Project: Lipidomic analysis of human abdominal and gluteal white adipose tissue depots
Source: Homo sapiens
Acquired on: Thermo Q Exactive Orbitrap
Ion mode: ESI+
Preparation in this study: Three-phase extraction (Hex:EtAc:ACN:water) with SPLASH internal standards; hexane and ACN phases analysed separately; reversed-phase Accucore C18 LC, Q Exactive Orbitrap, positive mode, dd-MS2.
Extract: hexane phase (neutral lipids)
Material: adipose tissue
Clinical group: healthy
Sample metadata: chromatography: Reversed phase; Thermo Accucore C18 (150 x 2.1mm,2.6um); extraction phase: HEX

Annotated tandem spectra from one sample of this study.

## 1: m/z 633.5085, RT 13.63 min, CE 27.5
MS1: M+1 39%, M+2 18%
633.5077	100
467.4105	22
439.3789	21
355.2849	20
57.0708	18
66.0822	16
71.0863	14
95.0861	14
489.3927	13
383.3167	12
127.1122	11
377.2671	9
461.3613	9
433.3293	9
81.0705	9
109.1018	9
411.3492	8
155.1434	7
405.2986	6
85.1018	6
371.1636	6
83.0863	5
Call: Likely formula C37H70O6 ([M+Na]+, ion C37H70NaO6+). Likely class: Glycerolipids.
Fragment ions: 57.0708 = C4H9+; 71.0863 = C5H11+; 81.0705 = C6H9+; 83.0863 = C6H11+; 85.1018 = C6H13+; 95.0861 = C7H11+; 109.1018 = C8H13+; 127.1122 = C8H15O+; 155.1434 = C10H19O+; 377.2671 = C21H38NaO4+; 383.3167 = C23H43O4+; 405.2986 = C23H42NaO4+; 411.3492 = C25H47O4+; 461.3613 = C27H50NaO4+; 489.3927 = C29H54NaO4+; 633.5077 = C37H70NaO6+ (precursor)

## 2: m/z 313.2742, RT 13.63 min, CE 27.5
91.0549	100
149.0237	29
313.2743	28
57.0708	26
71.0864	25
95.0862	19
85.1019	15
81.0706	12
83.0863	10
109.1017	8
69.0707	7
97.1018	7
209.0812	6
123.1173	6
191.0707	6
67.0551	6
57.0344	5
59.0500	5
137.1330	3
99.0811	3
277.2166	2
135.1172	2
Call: Composition C19H37O3+; not identified further. Possibly formed in the source.
Fragment ions: 57.0344 = C3H5O+; 57.0708 = C4H9+; 59.0500 = C3H7O+; 67.0551 = C5H7+; 69.0707 = C5H9+; 71.0864 = C5H11+; 81.0706 = C6H9+; 83.0863 = C6H11+; 85.1019 = C6H13+; 91.0549 = C7H7+; 95.0862 = C7H11+; 97.1018 = C7H13+; 109.1017 = C8H13+; 313.2743 = C19H37O3+ (precursor)

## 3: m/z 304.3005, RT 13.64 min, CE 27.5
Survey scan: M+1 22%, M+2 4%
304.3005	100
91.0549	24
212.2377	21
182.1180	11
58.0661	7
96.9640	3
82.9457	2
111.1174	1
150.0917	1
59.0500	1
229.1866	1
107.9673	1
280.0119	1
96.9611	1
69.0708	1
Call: [M]+ of C21H38N: Benzododecinium, CCCCCCCCCCCC[N+](C)(C)Cc1ccccc1, or an isomer much like it. Likely class: Benzene and substituted derivatives.
Fragment ions: 58.0661 = C3H8N+; 91.0549 = C7H7+; 212.2377 = C14H30N+; 304.3005 = C21H38N+ (precursor)
Candidates for C21H38N [M]+, with the chance of each: 99% Benzododecinium, CCCCCCCCCCCC[N+](C)(C)Cc1ccccc1; 1% something else

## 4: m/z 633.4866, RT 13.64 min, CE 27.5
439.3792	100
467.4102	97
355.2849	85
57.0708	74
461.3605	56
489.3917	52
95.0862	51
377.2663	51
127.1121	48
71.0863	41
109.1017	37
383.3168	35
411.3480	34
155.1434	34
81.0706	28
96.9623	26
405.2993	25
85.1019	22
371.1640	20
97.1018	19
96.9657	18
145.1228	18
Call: Best ion formula, uncertain: C37H70KO5+.
Fragment ions: 57.0708 = C4H9+; 71.0863 = C5H11+; 81.0706 = C6H9+; 85.1019 = C6H13+; 95.0862 = C7H11+; 97.1018 = C7H13+; 109.1017 = C8H13+; 127.1121 = C8H15O+; 145.1228 = C8H17O2+; 155.1434 = C10H19O+; 355.2849 = C21H39O4+; 383.3168 = C23H43O4+; 411.3480 = C25H47O4+; 439.3792 = C27H51O4+; 467.4102 = C29H55O4+

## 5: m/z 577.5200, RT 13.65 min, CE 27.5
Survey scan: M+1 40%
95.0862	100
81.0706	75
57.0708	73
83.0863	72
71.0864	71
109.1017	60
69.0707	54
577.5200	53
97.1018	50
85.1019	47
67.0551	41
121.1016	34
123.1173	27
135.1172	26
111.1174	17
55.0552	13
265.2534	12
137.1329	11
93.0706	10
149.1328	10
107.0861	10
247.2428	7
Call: Composition C37H69O4+; not identified further. Likely class: Glycerolipids.
Fragment ions: 55.0552 = C4H7+; 57.0708 = C4H9+; 67.0551 = C5H7+; 69.0707 = C5H9+; 71.0864 = C5H11+; 81.0706 = C6H9+; 83.0863 = C6H11+; 85.1019 = C6H13+; 93.0706 = C7H9+; 95.0862 = C7H11+; 97.1018 = C7H13+; 107.0861 = C8H11+; 109.1017 = C8H13+; 111.1174 = C8H15+; 247.2428 = C18H31+; 265.2534 = C18H33O+; 577.5200 = C37H69O4+ (precursor)
